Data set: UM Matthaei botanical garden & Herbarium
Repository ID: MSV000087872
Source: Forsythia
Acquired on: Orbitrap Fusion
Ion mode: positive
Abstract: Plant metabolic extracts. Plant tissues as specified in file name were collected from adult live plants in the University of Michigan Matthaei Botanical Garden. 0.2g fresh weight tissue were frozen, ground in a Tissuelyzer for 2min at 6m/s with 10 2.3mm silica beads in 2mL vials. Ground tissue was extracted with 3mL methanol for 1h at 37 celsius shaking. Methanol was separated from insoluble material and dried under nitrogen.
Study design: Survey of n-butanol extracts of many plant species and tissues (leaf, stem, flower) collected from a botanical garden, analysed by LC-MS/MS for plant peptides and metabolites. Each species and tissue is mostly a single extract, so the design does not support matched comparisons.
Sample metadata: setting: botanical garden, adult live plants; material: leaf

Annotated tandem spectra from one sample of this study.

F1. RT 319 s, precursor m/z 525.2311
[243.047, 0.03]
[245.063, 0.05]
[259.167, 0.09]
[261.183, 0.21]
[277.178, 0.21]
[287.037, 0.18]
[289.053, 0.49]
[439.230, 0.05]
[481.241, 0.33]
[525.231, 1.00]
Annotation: Likely formula C24H38O11 ([M+Na]+, ion C24H38NaO11+). Confidence 0.93.
Assigned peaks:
243.047 C8H12NaO7+
245.063 C8H14NaO7+
259.167 C15H24NaO2+
261.183 C15H26NaO2+
277.178 C15H26NaO3+
287.037 C9H12NaO9+
289.053 C9H14NaO9+
439.230 C21H36NaO8+ (C3H2O3 lost)
481.241 C23H38NaO9+ (CO2 lost)
525.231 C24H38NaO11+ (precursor)

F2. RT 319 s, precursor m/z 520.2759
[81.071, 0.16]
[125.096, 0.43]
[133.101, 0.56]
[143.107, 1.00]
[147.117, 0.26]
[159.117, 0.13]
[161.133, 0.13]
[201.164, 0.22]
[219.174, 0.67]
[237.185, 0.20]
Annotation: Likely formula C24H38O11 ([M+NH4]+, ion C24H42NO11+). Confidence 0.95.
Assigned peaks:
81.071 C6H9+
125.096 C8H13O+
133.101 C10H13+
143.107 C8H15O2+
147.117 C11H15+
159.117 C12H15+
161.133 C12H17+
201.164 C15H21+
219.174 C15H23O+
237.185 C15H25O2+

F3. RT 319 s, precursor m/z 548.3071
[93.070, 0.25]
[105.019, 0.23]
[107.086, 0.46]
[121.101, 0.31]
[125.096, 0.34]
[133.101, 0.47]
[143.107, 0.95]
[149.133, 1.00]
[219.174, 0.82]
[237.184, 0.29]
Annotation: Likely formula C26H42O11 ([M+NH4]+, ion C26H46NO11+). Confidence 0.97.
Assigned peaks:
93.070 C7H9+
105.019 C3H5O4+
107.086 C8H11+
121.101 C9H13+
125.096 C8H13O+
133.101 C10H13+
143.107 C8H15O2+
149.133 C11H17+
219.174 C15H23O+

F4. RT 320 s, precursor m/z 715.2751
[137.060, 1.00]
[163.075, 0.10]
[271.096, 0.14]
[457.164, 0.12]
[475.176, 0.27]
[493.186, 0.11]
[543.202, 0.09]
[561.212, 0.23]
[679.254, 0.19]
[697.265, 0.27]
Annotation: Likely formula C40H42O12 ([M+H]+, ion C40H43O12+). Confidence 0.97.
Assigned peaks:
137.060 C8H9O2+
163.075 C10H11O2+
271.096 C16H15O4+
457.164 C28H25O6+
475.176 C28H27O7+
493.186 C28H29O8+
543.202 C32H31O8+
561.212 C32H33O9+
679.254 C40H39O10+ (2 H2O lost)
697.265 C40H41O11+ (H2O lost)

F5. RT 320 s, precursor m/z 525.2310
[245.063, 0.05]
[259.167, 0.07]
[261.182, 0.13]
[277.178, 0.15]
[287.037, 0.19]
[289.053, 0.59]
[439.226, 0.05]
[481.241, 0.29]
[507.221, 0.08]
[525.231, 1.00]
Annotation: Likely formula C24H38O11 ([M+Na]+, ion C24H38NaO11+). Confidence 0.93.
Assigned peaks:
245.063 C8H14NaO7+
259.167 C15H24NaO2+
261.182 C15H26NaO2+
277.178 C15H26NaO3+
287.037 C9H12NaO9+
289.053 C9H14NaO9+
481.241 C23H38NaO9+ (CO2 lost)
507.221 C24H36NaO10+ (H2O lost)
525.231 C24H38NaO11+ (precursor)

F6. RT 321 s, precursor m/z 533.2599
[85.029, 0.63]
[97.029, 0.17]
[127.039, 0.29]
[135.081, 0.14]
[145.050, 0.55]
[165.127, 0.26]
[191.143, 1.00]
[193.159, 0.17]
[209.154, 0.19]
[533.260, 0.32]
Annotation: The ion is C25H41O12+. Confidence 0.98.
Assigned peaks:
85.029 C4H5O2+
97.029 C5H5O2+
127.039 C6H7O3+
135.081 C9H11O+
145.050 C6H9O4+
165.127 C11H17O+
191.143 C13H19O+
193.159 C13H21O+
209.154 C13H21O2+
533.260 C25H41O12+ (precursor)

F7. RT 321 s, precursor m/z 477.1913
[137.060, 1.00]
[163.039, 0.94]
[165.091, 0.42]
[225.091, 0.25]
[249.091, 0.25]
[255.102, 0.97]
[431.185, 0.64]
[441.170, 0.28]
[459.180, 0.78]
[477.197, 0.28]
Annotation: The ion is C28H29O7+. Confidence 1.00.
Assigned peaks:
137.060 C8H9O2+
163.039 C9H7O3+
165.091 C10H13O2+
225.091 C15H13O2+
249.091 C17H13O2+
255.102 C16H15O3+
431.185 C27H27O5+ (CH2O2 lost)
441.170 C28H25O5+ (2 H2O lost)
459.180 C28H27O6+ (H2O lost)
477.197 C28H29O7+ (precursor)

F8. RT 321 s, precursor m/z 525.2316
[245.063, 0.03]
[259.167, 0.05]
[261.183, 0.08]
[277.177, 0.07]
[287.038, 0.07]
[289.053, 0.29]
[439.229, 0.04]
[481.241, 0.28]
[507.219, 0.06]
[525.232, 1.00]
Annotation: Likely formula C24H38O11 ([M+Na]+, ion C24H38NaO11+). Confidence 0.93.
Assigned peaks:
245.063 C8H14NaO7+
259.167 C15H24NaO2+
261.183 C15H26NaO2+
277.177 C15H26NaO3+
287.038 C9H12NaO9+
289.053 C9H14NaO9+
481.241 C23H38NaO9+ (CO2 lost)
525.232 C24H38NaO11+ (precursor)

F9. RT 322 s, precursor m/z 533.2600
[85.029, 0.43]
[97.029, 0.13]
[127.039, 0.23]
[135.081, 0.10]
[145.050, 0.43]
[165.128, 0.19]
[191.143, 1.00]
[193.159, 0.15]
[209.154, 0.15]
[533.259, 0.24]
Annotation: The ion is C25H41O12+. Confidence 0.98.
Assigned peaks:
85.029 C4H5O2+
97.029 C5H5O2+
127.039 C6H7O3+
135.081 C9H11O+
145.050 C6H9O4+
165.128 C11H17O+
191.143 C13H19O+
193.159 C13H21O+
209.154 C13H21O2+
533.259 C25H41O12+ (precursor)

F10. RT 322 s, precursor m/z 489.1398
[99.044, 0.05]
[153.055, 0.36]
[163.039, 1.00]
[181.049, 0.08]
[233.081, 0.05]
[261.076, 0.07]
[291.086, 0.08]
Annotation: Ion formula probably C24H25O11+. Confidence 0.78.
Assigned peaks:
99.044 C5H7O2+
153.055 C8H9O3+
163.039 C9H7O3+
181.049 C9H9O4+
233.081 C13H13O4+
261.076 C14H13O5+
291.086 C15H15O6+

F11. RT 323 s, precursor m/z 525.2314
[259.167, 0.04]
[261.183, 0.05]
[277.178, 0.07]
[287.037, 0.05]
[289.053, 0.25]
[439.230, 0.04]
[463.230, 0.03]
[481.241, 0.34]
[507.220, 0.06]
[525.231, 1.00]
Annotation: Likely formula C24H38O11 ([M+Na]+, ion C24H38NaO11+). Confidence 0.92.
Assigned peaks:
259.167 C15H24NaO2+
261.183 C15H26NaO2+
277.178 C15H26NaO3+
287.037 C9H12NaO9+
289.053 C9H14NaO9+
439.230 C21H36NaO8+ (C3H2O3 lost)
463.230 C23H36NaO8+ (CH2O3 lost)
481.241 C23H38NaO9+ (CO2 lost)
507.220 C24H36NaO10+ (H2O lost)
525.231 C24H38NaO11+ (precursor)

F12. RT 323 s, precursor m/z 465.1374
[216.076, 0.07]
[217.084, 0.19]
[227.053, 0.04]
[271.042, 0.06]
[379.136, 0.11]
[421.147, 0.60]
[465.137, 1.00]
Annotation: Likely formula C20H26O11 ([M+Na]+, ion C20H26NaO11+). Confidence 0.97.
Ranked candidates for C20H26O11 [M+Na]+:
CC=Cc1cc(OC)c(OC2OC(COC(=O)CC(=O)O)C(O)C(O)C2O)c(OC)c1 (in silico) (0.18)
other (0.82)
Assigned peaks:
216.076 C11H13NaO3+•
217.084 C11H14NaO3+
227.053 C8H12NaO6+
271.042 C9H12NaO8+
379.136 C17H24NaO8+ (C3H2O3 lost)
421.147 C19H26NaO9+ (CO2 lost)
465.137 C20H26NaO11+ (precursor)

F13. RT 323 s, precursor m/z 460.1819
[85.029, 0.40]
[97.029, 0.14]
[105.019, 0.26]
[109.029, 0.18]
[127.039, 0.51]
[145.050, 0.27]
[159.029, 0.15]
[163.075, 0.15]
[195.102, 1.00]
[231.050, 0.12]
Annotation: Likely formula C20H26O11 ([M+NH4]+, ion C20H30NO11+). Confidence 0.99.
Ranked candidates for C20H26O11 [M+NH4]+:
C=CCc1cc(OC)c(OC2OC(COC(=O)CC(=O)O)C(O)C(O)C2O)c(OC)c1 (in silico) (0.11)
other (0.89)
Assigned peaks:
85.029 C4H5O2+
97.029 C5H5O2+
105.019 C3H5O4+
109.029 C6H5O2+
127.039 C6H7O3+
145.050 C6H9O4+
159.029 C6H7O5+
163.075 C10H11O2+
195.102 C11H15O3+
231.050 C9H11O7+

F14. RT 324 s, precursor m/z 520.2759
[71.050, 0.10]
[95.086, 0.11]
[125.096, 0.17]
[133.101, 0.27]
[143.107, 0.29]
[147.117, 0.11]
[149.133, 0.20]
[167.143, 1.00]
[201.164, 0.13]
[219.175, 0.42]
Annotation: Likely formula C24H38O11 ([M+NH4]+, ion C24H42NO11+). Confidence 0.95.
Assigned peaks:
71.050 C4H7O+
95.086 C7H11+
125.096 C8H13O+
133.101 C10H13+
143.107 C8H15O2+
147.117 C11H15+
149.133 C11H17+
167.143 C11H19O+
201.164 C15H21+
219.175 C15H23O+

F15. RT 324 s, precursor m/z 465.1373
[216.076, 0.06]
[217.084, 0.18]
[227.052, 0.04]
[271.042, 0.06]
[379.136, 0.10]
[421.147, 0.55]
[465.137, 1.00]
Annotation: Likely formula C20H26O11 ([M+Na]+, ion C20H26NaO11+). Confidence 0.97.
Ranked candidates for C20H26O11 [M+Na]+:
CC=Cc1cc(OC)c(OC2OC(COC(=O)CC(=O)O)C(O)C(O)C2O)c(OC)c1 (in silico) (0.18)
other (0.82)
Assigned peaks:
216.076 C11H13NaO3+•
217.084 C11H14NaO3+
227.052 C8H12NaO6+
271.042 C9H12NaO8+
379.136 C17H24NaO8+ (C3H2O3 lost)
421.147 C19H26NaO9+ (CO2 lost)
465.137 C20H26NaO11+ (precursor)

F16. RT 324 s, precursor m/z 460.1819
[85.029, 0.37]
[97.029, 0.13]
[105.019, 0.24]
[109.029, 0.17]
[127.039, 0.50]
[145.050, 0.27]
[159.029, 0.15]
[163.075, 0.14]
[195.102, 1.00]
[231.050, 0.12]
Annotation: Likely formula C20H26O11 ([M+NH4]+, ion C20H30NO11+). Confidence 0.99.
Ranked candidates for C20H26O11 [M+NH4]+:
C=CCc1cc(OC)c(OC2OC(COC(=O)CC(=O)O)C(O)C(O)C2O)c(OC)c1 (in silico) (0.11)
other (0.89)
Assigned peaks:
85.029 C4H5O2+
97.029 C5H5O2+
105.019 C3H5O4+
109.029 C6H5O2+
127.039 C6H7O3+
145.050 C6H9O4+
159.029 C6H7O5+
163.075 C10H11O2+
195.102 C11H15O3+
231.050 C9H11O7+

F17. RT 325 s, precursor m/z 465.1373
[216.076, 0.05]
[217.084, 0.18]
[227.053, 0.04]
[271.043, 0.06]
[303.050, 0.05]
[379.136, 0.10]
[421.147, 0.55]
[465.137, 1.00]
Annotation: Likely formula C20H26O11 ([M+Na]+, ion C20H26NaO11+). Confidence 0.97.
Ranked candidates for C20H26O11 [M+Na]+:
CC=Cc1cc(OC)c(OC2OC(COC(=O)CC(=O)O)C(O)C(O)C2O)c(OC)c1 (in silico) (0.18)
other (0.82)
Assigned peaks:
217.084 C11H14NaO3+
227.053 C8H12NaO6+
271.043 C9H12NaO8+
379.136 C17H24NaO8+ (C3H2O3 lost)
421.147 C19H26NaO9+ (CO2 lost)
465.137 C20H26NaO11+ (precursor)

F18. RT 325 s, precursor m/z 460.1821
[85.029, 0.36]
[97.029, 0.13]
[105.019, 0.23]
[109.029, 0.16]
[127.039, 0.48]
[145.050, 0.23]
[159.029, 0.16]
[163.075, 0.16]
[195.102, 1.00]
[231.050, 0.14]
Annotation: Likely formula C20H26O11 ([M+NH4]+, ion C20H30NO11+). Confidence 0.97.
Ranked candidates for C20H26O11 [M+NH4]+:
C=CCc1cc(OC)c(OC2OC(COC(=O)CC(=O)O)C(O)C(O)C2O)c(OC)c1 (in silico) (0.11)
other (0.89)
Assigned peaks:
85.029 C4H5O2+
97.029 C5H5O2+
105.019 C3H5O4+
109.029 C6H5O2+
127.039 C6H7O3+
145.050 C6H9O4+
159.029 C6H7O5+
163.075 C10H11O2+
195.102 C11H15O3+
231.050 C9H11O7+

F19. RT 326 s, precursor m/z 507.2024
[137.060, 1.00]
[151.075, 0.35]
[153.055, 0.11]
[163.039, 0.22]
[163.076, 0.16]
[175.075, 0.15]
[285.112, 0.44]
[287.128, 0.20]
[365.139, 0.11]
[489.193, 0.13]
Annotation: Likely formula C29H30O8 ([M+H]+, ion C29H31O8+). Confidence 0.92.
Assigned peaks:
137.060 C8H9O2+
151.075 C9H11O2+
153.055 C8H9O3+
163.039 C9H7O3+
163.076 C10H11O2+
175.075 C11H11O2+
285.112 C17H17O4+
287.128 C17H19O4+
365.139 C22H21O5+
489.193 C29H29O7+ (H2O lost)

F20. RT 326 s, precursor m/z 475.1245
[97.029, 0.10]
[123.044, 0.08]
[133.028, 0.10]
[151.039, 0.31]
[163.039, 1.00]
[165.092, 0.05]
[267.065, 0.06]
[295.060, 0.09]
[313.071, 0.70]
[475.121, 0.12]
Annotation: Ion formula probably C23H23O11+. Confidence 0.78.
Assigned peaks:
97.029 C5H5O2+
123.044 C7H7O2+
133.028 C8H5O2+
151.039 C8H7O3+
163.039 C9H7O3+
165.092 C10H13O2+
267.065 C16H11O4+
313.071 C17H13O6+
475.121 C23H23O11+ (precursor)

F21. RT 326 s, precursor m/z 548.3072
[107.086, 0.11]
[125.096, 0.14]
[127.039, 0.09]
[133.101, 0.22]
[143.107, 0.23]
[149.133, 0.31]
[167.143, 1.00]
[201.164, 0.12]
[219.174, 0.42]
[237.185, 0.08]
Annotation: Likely formula C26H42O11 ([M+NH4]+, ion C26H46NO11+). Confidence 0.98.
Assigned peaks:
107.086 C8H11+
125.096 C8H13O+
127.039 C6H7O3+
133.101 C10H13+
143.107 C8H15O2+
149.133 C11H17+
167.143 C11H19O+
201.164 C15H21+
219.174 C15H23O+
237.185 C15H25O2+

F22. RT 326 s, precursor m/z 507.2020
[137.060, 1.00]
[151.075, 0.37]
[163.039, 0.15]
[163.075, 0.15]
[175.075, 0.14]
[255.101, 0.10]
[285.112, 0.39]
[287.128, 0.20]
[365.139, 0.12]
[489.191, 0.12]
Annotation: The ion is C29H31O8+. Confidence 1.00.
Assigned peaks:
137.060 C8H9O2+
151.075 C9H11O2+
163.039 C9H7O3+
163.075 C10H11O2+
175.075 C11H11O2+
255.101 C16H15O3+
285.112 C17H17O4+
287.128 C17H19O4+
365.139 C22H21O5+
489.191 C29H29O7+ (H2O lost)

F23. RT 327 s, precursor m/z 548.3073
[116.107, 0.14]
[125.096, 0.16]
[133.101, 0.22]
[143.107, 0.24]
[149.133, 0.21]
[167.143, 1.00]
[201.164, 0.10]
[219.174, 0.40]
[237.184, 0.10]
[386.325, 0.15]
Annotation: Likely formula C26H42O11 ([M+NH4]+, ion C26H46NO11+). Confidence 0.97.
Assigned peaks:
125.096 C8H13O+
133.101 C10H13+
143.107 C8H15O2+
149.133 C11H17+
167.143 C11H19O+
201.164 C15H21+
219.174 C15H23O+

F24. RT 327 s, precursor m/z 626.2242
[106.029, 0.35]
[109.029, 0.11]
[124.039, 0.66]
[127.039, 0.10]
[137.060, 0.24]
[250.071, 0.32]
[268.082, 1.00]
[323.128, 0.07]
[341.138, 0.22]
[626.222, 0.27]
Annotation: Likely formula C32H35NO12 ([M+H]+, ion C32H36NO12+). Likely class: Lignan glycosides. Confidence 0.91.
Ranked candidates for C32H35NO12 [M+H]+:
COc1cc(CC2COC(=O)C2Cc2ccc(OC3OC(COC(=O)c4cccnc4)C(O)C(O)C3O)c(OC)c2)ccc1O (in silico) (0.12)
other (0.88)
Assigned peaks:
106.029 C6H4NO+
109.029 C6H5O2+
124.039 C6H6NO2+
127.039 C6H7O3+
137.060 C8H9O2+
250.071 C12H12NO5+
268.082 C12H14NO6+
323.128 C20H19O4+
341.138 C20H21O5+
626.222 C32H36NO12+ (precursor)

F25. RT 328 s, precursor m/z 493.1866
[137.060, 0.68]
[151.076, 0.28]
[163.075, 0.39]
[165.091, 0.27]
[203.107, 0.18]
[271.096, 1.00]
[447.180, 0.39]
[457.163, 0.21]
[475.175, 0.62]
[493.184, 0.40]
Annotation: The ion is C28H29O8+. Confidence 0.98.
Assigned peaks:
137.060 C8H9O2+
151.076 C9H11O2+
163.075 C10H11O2+
165.091 C10H13O2+
203.107 C13H15O2+
271.096 C16H15O4+
447.180 C27H27O6+ (CH2O2 lost)
475.175 C28H27O7+ (H2O lost)
493.184 C28H29O8+ (precursor)

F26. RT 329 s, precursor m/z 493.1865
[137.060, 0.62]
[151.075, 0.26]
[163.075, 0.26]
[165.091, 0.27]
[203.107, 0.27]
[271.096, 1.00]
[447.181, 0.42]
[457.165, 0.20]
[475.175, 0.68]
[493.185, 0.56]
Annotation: The ion is C28H29O8+. Confidence 0.98.
Assigned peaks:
137.060 C8H9O2+
151.075 C9H11O2+
163.075 C10H11O2+
165.091 C10H13O2+
203.107 C13H15O2+
271.096 C16H15O4+
447.181 C27H27O6+ (CH2O2 lost)
457.165 C28H25O6+ (2 H2O lost)
475.175 C28H27O7+ (H2O lost)
493.185 C28H29O8+ (precursor)

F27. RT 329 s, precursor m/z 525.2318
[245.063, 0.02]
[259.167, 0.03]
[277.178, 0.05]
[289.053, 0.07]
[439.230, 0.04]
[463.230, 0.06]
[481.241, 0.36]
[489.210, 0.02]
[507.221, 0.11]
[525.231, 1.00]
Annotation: Likely formula C24H38O11 ([M+Na]+, ion C24H38NaO11+). Confidence 0.97.
Assigned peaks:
245.063 C8H14NaO7+
259.167 C15H24NaO2+
277.178 C15H26NaO3+
289.053 C9H14NaO9+
439.230 C21H36NaO8+ (C3H2O3 lost)
463.230 C23H36NaO8+ (CH2O3 lost)
481.241 C23H38NaO9+ (CO2 lost)
507.221 C24H36NaO10+ (H2O lost)
525.231 C24H38NaO11+ (precursor)

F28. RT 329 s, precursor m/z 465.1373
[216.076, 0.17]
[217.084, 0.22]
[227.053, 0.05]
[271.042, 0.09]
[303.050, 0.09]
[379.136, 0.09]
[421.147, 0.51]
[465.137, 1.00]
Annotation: Likely formula C20H26O11 ([M+Na]+, ion C20H26NaO11+). Confidence 0.96.
Ranked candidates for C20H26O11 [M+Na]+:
CC=Cc1cc(OC)c(OC2OC(COC(=O)CC(=O)O)C(O)C(O)C2O)c(OC)c1 (in silico) (0.18)
other (0.82)
Assigned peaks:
216.076 C11H13NaO3+•
217.084 C11H14NaO3+
227.053 C8H12NaO6+
379.136 C17H24NaO8+ (C3H2O3 lost)
421.147 C19H26NaO9+ (CO2 lost)
465.137 C20H26NaO11+ (precursor)

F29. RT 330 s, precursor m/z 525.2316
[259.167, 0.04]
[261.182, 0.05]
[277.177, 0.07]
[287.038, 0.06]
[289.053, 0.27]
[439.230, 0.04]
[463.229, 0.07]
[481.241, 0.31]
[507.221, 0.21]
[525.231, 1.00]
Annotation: Likely formula C24H38O11 ([M+Na]+, ion C24H38NaO11+). Confidence 0.97.
Assigned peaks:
259.167 C15H24NaO2+
277.177 C15H26NaO3+
287.038 C9H12NaO9+
289.053 C9H14NaO9+
439.230 C21H36NaO8+ (C3H2O3 lost)
481.241 C23H38NaO9+ (CO2 lost)
507.221 C24H36NaO10+ (H2O lost)
525.231 C24H38NaO11+ (precursor)

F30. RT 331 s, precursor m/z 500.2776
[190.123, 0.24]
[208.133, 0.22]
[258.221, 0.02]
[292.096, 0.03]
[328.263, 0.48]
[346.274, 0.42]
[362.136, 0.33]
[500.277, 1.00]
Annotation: Not annotated.

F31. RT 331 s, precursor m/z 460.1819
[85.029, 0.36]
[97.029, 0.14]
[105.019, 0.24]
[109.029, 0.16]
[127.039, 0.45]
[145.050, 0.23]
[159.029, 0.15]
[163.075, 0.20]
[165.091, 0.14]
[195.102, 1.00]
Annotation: Likely formula C20H26O11 ([M+NH4]+, ion C20H30NO11+). Confidence 0.96.
Ranked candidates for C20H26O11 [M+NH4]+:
C=CCc1cc(OC)c(OC2OC(COC(=O)CC(=O)O)C(O)C(O)C2O)c(OC)c1 (in silico) (0.11)
other (0.89)
Assigned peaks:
85.029 C4H5O2+
97.029 C5H5O2+
105.019 C3H5O4+
109.029 C6H5O2+
127.039 C6H7O3+
145.050 C6H9O4+
159.029 C6H7O5+
163.075 C10H11O2+
165.091 C10H13O2+
195.102 C11H15O3+

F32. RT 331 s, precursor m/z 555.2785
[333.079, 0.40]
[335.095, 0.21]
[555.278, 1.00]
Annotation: Likely formula C26H44O11 ([M+Na]+, ion C26H44NaO11+). Confidence 0.99.
Assigned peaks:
333.079 C11H18NaO10+
335.095 C11H20NaO10+
555.278 C26H44NaO11+ (precursor)

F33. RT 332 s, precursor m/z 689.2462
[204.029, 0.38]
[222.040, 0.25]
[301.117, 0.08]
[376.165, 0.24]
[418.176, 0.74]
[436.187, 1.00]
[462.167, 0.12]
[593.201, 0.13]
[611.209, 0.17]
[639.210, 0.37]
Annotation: Likely formula C35H36N4O11 ([M+H]+, ion C35H37N4O11+). Likely class: Tetrapyrroles and derivatives. Confidence 0.95.
Assigned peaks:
204.029 C10H6NO4+
222.040 C10H8NO5+
376.165 C19H24N2O6+•
418.176 C21H26N2O7+•
436.187 C24H26N3O5+
462.167 C25H24N3O6+
639.210 C34H31N4O9+ (CH6O2 lost)

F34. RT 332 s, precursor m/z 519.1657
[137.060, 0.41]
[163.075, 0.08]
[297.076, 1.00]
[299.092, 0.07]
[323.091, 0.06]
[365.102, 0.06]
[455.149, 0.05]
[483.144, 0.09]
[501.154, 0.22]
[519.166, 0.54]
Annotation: Likely formula C29H26O9 ([M+H]+, ion C29H27O9+). Confidence 0.99.
Assigned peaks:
137.060 C8H9O2+
163.075 C10H11O2+
297.076 C17H13O5+
299.092 C17H15O5+
365.102 C21H17O6+
455.149 C28H23O6+ (CH2O2 + H2O lost)
483.144 C29H23O7+ (2 H2O lost)
501.154 C29H25O8+ (H2O lost)
519.166 C29H27O9+ (precursor)

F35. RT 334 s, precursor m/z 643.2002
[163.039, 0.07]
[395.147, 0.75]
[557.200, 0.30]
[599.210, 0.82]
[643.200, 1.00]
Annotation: Likely formula C30H36O14 ([M+Na]+, ion C30H36NaO14+). Confidence 0.98.
Ranked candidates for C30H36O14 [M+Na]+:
COc1ccc(CC2COC(=O)C2Cc2ccc(OC3OC(COC(=O)CC(=O)O)C(O)C(O)C3O)c(OC)c2)cc1OC (in silico) (0.07)
COc1ccc(CC2C(=O)OCC2Cc2ccc(OC3OC(COC(=O)CC(=O)O)C(O)C(O)C3O)c(OC)c2)cc1OC (in silico) (0.04)
other (0.89)
Assigned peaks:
163.039 C9H7O3+
395.147 C21H24NaO6+
557.200 C27H34NaO11+ (C3H2O3 lost)
599.210 C29H36NaO12+ (CO2 lost)
643.200 C30H36NaO14+ (precursor)

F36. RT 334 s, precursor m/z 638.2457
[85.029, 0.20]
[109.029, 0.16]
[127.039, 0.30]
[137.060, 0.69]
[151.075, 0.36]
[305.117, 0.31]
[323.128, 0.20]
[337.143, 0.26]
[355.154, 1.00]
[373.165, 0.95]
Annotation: Likely formula C30H36O14 ([M+NH4]+, ion C30H40NO14+). Confidence 1.00.
Ranked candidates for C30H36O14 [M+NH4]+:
COc1ccc(CC2COC(=O)C2Cc2ccc(OC3OC(COC(=O)CC(=O)O)C(O)C(O)C3O)c(OC)c2)cc1OC (in silico) (0.14)
other (0.86)
Assigned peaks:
85.029 C4H5O2+
109.029 C6H5O2+
127.039 C6H7O3+
137.060 C8H9O2+
151.075 C9H11O2+
305.117 C20H17O3+
323.128 C20H19O4+
337.143 C21H21O4+
355.154 C21H23O5+
373.165 C21H25O6+

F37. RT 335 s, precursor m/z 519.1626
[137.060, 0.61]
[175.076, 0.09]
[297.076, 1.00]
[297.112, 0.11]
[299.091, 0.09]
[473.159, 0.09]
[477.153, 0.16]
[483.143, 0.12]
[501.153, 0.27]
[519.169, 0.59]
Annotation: Likely formula C29H26O9 ([M+H]+, ion C29H27O9+). Confidence 0.98.
Assigned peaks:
137.060 C8H9O2+
175.076 C11H11O2+
297.076 C17H13O5+
297.112 C18H17O4+
299.091 C17H15O5+
519.169 C29H27O9+ (precursor)

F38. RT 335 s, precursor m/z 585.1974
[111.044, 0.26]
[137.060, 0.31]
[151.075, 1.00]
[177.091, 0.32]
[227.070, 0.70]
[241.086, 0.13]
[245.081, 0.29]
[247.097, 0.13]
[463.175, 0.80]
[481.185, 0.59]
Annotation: The ion is C30H33O12+. Confidence 0.96.
Assigned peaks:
111.044 C6H7O2+
137.060 C8H9O2+
151.075 C9H11O2+
177.091 C11H13O2+
227.070 C14H11O3+
241.086 C15H13O3+
247.097 C14H15O4+
463.175 C27H27O7+
481.185 C27H29O8+
